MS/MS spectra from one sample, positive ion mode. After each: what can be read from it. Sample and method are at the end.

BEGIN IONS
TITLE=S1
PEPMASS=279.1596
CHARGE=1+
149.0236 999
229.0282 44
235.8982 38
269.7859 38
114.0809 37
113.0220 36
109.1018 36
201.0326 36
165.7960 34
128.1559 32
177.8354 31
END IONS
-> C16H23O4+; most likely C16H22O4 as [M+H]+. No structure assigned. Observed at 6.2 min.
Chance of each structure for C16H22O4 [M+H]+: Dibutyl phthalate, CCCCOC(=O)c1ccccc1C(=O)OCCCC: 0.47; Diisobutyl phthalate, CC(C)COC(=O)c1ccccc1C(=O)OCC(C)C: 0.06; Octyl hydrogen phthalate, CCCCCCCCOC(=O)c1ccccc1C(=O)O: 0.04; other: 0.43
Peak formulas, by exact mass: 149.0236: C8H5O3+

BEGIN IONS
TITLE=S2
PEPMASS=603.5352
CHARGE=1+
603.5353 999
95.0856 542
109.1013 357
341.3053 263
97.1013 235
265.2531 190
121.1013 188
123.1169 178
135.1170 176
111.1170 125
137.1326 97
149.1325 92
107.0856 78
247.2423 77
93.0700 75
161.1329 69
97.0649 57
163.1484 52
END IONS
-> C39H71O4+; most likely C39H72O5 as [M+H-H2O]+. No structure assigned. Observed at 17.9 min.
Peak formulas, by exact mass: 93.0700: C7H9+; 95.0856: C7H11+; 97.0649: C6H9O+; 97.1013: C7H13+; 107.0856: C8H11+; 109.1013: C8H13+; 111.1170: C8H15+; 121.1013: C9H13+; 123.1169: C9H15+; 135.1170: C10H15+; 137.1326: C10H17+; 149.1325: C11H17+; 161.1329: C12H17+; 163.1484: C12H19+; 247.2423: C18H31+; 265.2531: C18H33O+; 341.3053: C21H41O3+; 603.5353: C39H71O4+ precursor

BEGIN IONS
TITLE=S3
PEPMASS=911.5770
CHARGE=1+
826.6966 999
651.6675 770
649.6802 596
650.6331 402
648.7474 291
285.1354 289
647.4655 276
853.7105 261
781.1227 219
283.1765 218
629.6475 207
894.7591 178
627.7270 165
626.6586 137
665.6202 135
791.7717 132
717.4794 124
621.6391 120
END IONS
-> No annotation. Observed at 15.5 min.

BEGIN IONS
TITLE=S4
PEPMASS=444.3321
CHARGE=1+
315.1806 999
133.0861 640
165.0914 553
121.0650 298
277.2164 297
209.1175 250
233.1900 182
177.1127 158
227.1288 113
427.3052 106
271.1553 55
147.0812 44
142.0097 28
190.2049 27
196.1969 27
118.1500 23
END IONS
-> The ion is C24H46NO6+. Likely class: Benzene and substituted derivatives. Observed at 6.3 min.
Peak formulas, by exact mass: 121.0650: C8H9O+; 147.0812: C10H11O+; 165.0914: C10H13O2+; 209.1175: C12H17O3+; 227.1288: C12H19O4+; 233.1900: C16H25O+; 271.1553: C14H23O5+; 315.1806: C16H27O6+; 427.3052: C24H43O6+ loss of NH3

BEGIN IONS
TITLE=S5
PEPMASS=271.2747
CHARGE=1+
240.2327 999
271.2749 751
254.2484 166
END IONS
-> C16H35N2O+; most likely C16H34N2O as [M+H]+. No structure assigned. Observed at 5.8 min.
Chance of each structure for C16H34N2O [M+H]+: N-(3-aminopropyl)-N-methyldodecanamide, CCCCCCCCCCCC(=O)N(C)CCCN: 0.19; N-[3-(methylamino)propyl]dodecanamide, CCCCCCCCCCCC(=O)NCCCNC: 0.07; other: 0.74
Peak formulas, by exact mass: 240.2327: C15H30NO+ loss of CH5N; 254.2484: C16H32NO+ loss of NH3; 271.2749: C16H35N2O+ precursor

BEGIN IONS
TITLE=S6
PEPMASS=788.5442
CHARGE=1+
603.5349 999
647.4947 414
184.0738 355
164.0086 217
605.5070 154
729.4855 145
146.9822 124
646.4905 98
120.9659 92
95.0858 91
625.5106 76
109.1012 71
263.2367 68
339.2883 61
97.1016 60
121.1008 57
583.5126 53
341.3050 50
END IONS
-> C42H79NO10P+; most likely C42H78NO10P as [M+H]+. No structure assigned. Likely class: Glycerophospholipids. Observed at 18.3 min.
Peak formulas, by exact mass: 95.0858: C7H11+; 97.1016: C7H13+; 109.1012: C8H13+; 121.1008: C9H13+; 184.0738: C5H15NO4P+; 263.2367: C18H31O+; 341.3050: C21H41O3+; 603.5349: C39H71O4+; 605.5070: C38H70O3P+

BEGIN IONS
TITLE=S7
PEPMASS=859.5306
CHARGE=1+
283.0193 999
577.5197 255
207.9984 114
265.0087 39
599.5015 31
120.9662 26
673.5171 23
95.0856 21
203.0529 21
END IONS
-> [M+Na]+ of PI 34:1, C43H81O13P. Observed at 17.1 min.
Peak formulas, by exact mass: 283.0193: C6H13NaO9P+; 577.5197: C37H69O4+

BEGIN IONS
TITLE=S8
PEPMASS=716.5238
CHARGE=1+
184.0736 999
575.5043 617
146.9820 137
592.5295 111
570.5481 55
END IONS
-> The ion is C39H75NO8P+. Likely class: Glycerophospholipids. Observed at 19.5 min.
Peak formulas, by exact mass: 184.0736: C5H15NO4P+; 570.5481: C35H72NO4+; 575.5043: C37H67O4+; 592.5295: C37H70NO4+

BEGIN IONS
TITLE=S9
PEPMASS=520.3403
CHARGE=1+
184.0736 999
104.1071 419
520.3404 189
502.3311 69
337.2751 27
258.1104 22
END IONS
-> Level 3: LPC 18:2 | C26H50NO7P | [M+H]+. Observed at 7.0 min.
Peak formulas, by exact mass: 104.1071: C5H14NO+; 184.0736: C5H15NO4P+; 502.3311: C26H49NO6P+ loss of H2O; 520.3404: C26H51NO7P+ precursor

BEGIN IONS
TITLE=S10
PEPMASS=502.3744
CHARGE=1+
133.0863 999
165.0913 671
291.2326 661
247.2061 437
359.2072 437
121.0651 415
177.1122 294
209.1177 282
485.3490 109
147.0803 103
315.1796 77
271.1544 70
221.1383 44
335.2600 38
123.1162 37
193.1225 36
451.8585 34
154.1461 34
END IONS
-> The ion is C27H52NO7+. Likely class: Benzene and substituted derivatives. Observed at 7.6 min.
Peak formulas, by exact mass: 121.0651: C8H9O+; 147.0803: C10H11O+; 165.0913: C10H13O2+; 209.1177: C12H17O3+; 247.2061: C17H27O+; 271.1544: C14H23O5+; 359.2072: C18H31O7+; 485.3490: C27H49O7+ loss of NH3

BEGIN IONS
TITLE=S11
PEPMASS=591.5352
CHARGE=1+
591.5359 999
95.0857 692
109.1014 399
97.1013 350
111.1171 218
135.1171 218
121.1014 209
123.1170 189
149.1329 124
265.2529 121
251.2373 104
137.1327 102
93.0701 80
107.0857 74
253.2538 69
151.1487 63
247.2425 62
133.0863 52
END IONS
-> The ion is C38H71O4+. Likely class: Glycerolipids. Observed at 18.1 min.
Peak formulas, by exact mass: 93.0701: C7H9+; 95.0857: C7H11+; 97.1013: C7H13+; 107.0857: C8H11+; 109.1014: C8H13+; 111.1171: C8H15+; 121.1014: C9H13+; 123.1170: C9H15+; 135.1171: C10H15+; 137.1327: C10H17+; 149.1329: C11H17+; 151.1487: C11H19+; 247.2425: C18H31+; 251.2373: C17H31O+; 253.2538: C17H33O+; 265.2529: C18H33O+; 591.5359: C38H71O4+ precursor

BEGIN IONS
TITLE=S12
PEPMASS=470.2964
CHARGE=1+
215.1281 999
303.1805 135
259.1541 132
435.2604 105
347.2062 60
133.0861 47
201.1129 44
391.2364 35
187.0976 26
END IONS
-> C21H44NO10+; most likely C21H40O10 as [M+NH4]+. No structure assigned. Observed at 2.4 min.
Chance of each structure for C21H40O10 [M+NH4]+: O=C(O)CCCCCCCC(=O)OCCOCCOCCOCCOCCOCCO (in silico): 0.21; other: 0.79
Peak formulas, by exact mass: 133.0861: C6H13O3+; 201.1129: C10H17O4+; 215.1281: C11H19O4+; 435.2604: C21H39O9+ loss of H2O + NH3

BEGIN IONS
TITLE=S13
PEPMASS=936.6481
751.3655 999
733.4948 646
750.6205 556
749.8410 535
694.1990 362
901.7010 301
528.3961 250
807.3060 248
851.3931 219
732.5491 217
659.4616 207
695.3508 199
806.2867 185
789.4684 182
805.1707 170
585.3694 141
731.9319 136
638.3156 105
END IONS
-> No annotation. Observed at 13.2 min.

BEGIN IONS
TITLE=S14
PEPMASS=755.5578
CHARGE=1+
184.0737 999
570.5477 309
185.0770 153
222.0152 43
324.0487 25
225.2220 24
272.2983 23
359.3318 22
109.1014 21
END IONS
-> No annotation. Observed at 16.6 min.

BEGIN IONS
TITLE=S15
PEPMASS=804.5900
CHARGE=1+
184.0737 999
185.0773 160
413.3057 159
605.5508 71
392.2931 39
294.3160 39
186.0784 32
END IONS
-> The ion is C47H83NO7P+. Likely class: Glycerophospholipids. Observed at 22.5 min.
Peak formulas, by exact mass: 184.0737: C5H15NO4P+; 413.3057: C27H41O3+; 605.5508: C39H73O4+

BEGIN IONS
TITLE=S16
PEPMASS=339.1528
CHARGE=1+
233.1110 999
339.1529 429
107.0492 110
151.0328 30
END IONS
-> C20H23N2OS+; most likely C20H22N2OS as [M+H]+. No structure assigned. Observed at 9.0 min.
Peak formulas, by exact mass: 107.0492: C7H7O+; 233.1110: C13H17N2S+; 339.1529: C20H23N2OS+ precursor

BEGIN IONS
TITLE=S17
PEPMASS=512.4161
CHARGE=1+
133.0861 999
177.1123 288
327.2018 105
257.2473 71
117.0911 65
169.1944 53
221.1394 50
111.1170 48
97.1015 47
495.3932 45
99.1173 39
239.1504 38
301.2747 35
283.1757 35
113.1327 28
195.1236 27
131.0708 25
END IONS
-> C26H58NO8+; most likely C26H54O8 as [M+NH4]+. No structure assigned. Likely class: Organooxygen compounds. Observed at 7.4 min.
Chance of each structure for C26H54O8 [M+NH4]+: Dodecylheptaglycol, CCCCCCCCCCCCOCCOCCOCCOCCOCCOCCOCCO: 0.38; CCCCCCCCCCC(C)OCCOCCOCCOCCOCCOCCOCCO (in silico): 0.04; CCCCCCCC(CCCC)OCCOCCOCCOCCOCCOCCOCCO: 0.04; other: 0.54
Peak formulas, by exact mass: 97.1015: C7H13+; 111.1170: C8H15+; 117.0911: C6H13O2+; 133.0861: C6H13O3+; 169.1944: C12H25+; 177.1123: C8H17O4+; 221.1394: C10H21O5+; 257.2473: C16H33O2+; 327.2018: C14H31O8+

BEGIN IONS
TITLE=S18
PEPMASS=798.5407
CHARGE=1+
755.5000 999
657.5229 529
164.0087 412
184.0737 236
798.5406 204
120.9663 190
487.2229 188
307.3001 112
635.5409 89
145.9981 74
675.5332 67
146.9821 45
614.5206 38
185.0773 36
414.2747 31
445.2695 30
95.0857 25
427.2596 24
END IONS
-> The ion is C45H78NNaO7P+. Likely class: Glycerophospholipids. Observed at 21.6 min.
Peak formulas, by exact mass: 145.9981: C2H6NNaO3P+; 146.9821: C2H5NaO4P+; 164.0087: C2H8NNaO4P+; 307.3001: C21H39O+; 487.2229: C25H37NaO6P+; 635.5409: C43H71O3+; 755.5000: C43H73NaO7P+ loss of C2H5N; 798.5406: C45H78NNaO7P+ precursor

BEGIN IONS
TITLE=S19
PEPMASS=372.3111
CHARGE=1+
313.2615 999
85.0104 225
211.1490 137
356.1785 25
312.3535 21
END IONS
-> The ion is C21H42NO4+. Observed at 6.0 min.

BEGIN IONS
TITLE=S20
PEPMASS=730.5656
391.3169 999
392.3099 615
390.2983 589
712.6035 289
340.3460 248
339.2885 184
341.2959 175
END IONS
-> Unassigned. Observed at 22.0 min.

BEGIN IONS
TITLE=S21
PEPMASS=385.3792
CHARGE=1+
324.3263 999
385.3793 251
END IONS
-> The ion is C23H49N2O2+. Observed at 9.9 min.
Chance of each structure for C23H48N2O2 [M+H]+: N,N-dimethyl-3-(octadecanoylamino)propan-1-amine oxide, CCCCCCCCCCCCCCCCCC(=O)NCCC[N+](C)(C)[O-]: 0.35; N-[2-(2-hydroxyethylamino)ethyl]nonadecanamide, CCCCCCCCCCCCCCCCCCC(=O)NCCNCCO: 0.08; other: 0.57
Peak formulas, by exact mass: 324.3263: C21H42NO+ loss of C2H7NO; 385.3793: C23H49N2O2+ precursor

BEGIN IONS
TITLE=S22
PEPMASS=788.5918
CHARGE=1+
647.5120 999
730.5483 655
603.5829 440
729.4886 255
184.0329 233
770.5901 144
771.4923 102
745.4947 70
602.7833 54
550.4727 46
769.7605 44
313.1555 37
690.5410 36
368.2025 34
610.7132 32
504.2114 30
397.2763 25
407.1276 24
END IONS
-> No annotation. Observed at 17.1 min.

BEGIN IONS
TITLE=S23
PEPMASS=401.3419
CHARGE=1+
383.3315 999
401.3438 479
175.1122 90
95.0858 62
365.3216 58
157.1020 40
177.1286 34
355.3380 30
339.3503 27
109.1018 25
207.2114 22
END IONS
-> The ion is C27H45O2+. Likely class: Steroids and steroid derivatives. Observed at 11.3 min.
Peak formulas, by exact mass: 95.0858: C7H11+; 157.1020: C12H13+; 175.1122: C12H15O+; 365.3216: C27H41+ loss of 2 H2O; 383.3315: C27H43O+ loss of H2O; 401.3438: C27H45O2+ precursor

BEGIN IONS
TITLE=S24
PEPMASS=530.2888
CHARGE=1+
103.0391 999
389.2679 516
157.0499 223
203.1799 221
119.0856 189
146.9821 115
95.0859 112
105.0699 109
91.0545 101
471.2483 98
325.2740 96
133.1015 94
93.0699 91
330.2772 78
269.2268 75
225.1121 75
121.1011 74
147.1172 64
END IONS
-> The ion is C26H45NO8P+. Likely class: Glycerophospholipids. Observed at 7.0 min.
Peak formulas, by exact mass: 91.0545: C7H7+; 93.0699: C7H9+; 95.0859: C7H11+; 103.0391: C4H7O3+; 105.0699: C8H9+; 119.0856: C9H11+; 121.1011: C9H13+; 133.1015: C10H13+; 147.1172: C11H15+; 157.0499: C7H9O4+; 203.1799: C15H23+; 225.1121: C12H17O4+; 269.2268: C20H29+; 325.2740: C20H37O3+

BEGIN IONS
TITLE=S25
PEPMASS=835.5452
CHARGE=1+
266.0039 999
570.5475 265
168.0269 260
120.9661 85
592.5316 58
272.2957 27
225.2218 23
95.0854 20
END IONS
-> No confident match or formula. Observed at 14.4 min.

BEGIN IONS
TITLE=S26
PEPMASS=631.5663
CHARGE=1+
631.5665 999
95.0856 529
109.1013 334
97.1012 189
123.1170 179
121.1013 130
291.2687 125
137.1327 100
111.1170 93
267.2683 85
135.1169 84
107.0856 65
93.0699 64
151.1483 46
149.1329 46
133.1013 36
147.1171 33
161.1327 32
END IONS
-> The ion is C41H75O4+. Observed at 19.3 min.
Peak formulas, by exact mass: 93.0699: C7H9+; 95.0856: C7H11+; 97.1012: C7H13+; 107.0856: C8H11+; 109.1013: C8H13+; 111.1170: C8H15+; 121.1013: C9H13+; 123.1170: C9H15+; 133.1013: C10H13+; 135.1169: C10H15+; 137.1327: C10H17+; 147.1171: C11H15+; 149.1329: C11H17+; 151.1483: C11H19+; 161.1327: C12H17+; 267.2683: C18H35O+; 291.2687: C20H35O+; 631.5665: C41H75O4+ precursor

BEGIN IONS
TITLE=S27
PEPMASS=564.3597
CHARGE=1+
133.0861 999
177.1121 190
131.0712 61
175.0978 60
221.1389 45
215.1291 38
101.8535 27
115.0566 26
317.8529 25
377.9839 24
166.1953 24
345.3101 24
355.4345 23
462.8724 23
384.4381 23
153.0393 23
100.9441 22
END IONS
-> Best structure, with high confidence: dodecaethylene glycol, OCCOCCOCCOCCOCCOCCOCCOCCOCCOCCOCCOCCO (C24H50O13, [M+NH4]+). Likely class: Organooxygen compounds. Observed at 2.3 min.
Chance of each structure for C24H50O13 [M+NH4]+: dodecaethylene glycol, OCCOCCOCCOCCOCCOCCOCCOCCOCCOCCOCCOCCO: 0.90; other: 0.10
Peak formulas, by exact mass: 131.0712: C6H11O3+; 133.0861: C6H13O3+; 177.1121: C8H17O4+; 221.1389: C10H21O5+

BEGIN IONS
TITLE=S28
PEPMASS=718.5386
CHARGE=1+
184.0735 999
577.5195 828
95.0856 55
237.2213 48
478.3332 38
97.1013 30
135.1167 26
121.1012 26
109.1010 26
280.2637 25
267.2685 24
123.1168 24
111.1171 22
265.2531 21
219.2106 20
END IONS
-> The ion is C39H77NO8P+. Likely class: Glycerophospholipids. Observed at 21.2 min.
Peak formulas, by exact mass: 95.0856: C7H11+; 184.0735: C5H15NO4P+; 237.2213: C16H29O+; 577.5195: C37H69O4+

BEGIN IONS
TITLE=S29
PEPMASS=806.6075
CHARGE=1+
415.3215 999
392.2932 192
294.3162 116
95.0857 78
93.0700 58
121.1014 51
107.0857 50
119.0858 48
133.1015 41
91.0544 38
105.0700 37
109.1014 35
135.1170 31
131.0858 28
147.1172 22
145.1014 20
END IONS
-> The ion is C47H85NO7P+. Likely class: Glycerophospholipids. Observed at 23.0 min.
Peak formulas, by exact mass: 93.0700: C7H9+; 95.0857: C7H11+; 107.0857: C8H11+; 119.0858: C9H11+; 121.1014: C9H13+; 133.1015: C10H13+; 294.3162: C20H40N+; 392.2932: C20H43NO4P+; 415.3215: C27H43O3+

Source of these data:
Organism: Homo sapiens
Acquired on: LTQ Orbitrap Velos
Sample: treatment: viral protein NSP1 plasmid; strain: HEK293T; material: cells; time: 48 h
Title: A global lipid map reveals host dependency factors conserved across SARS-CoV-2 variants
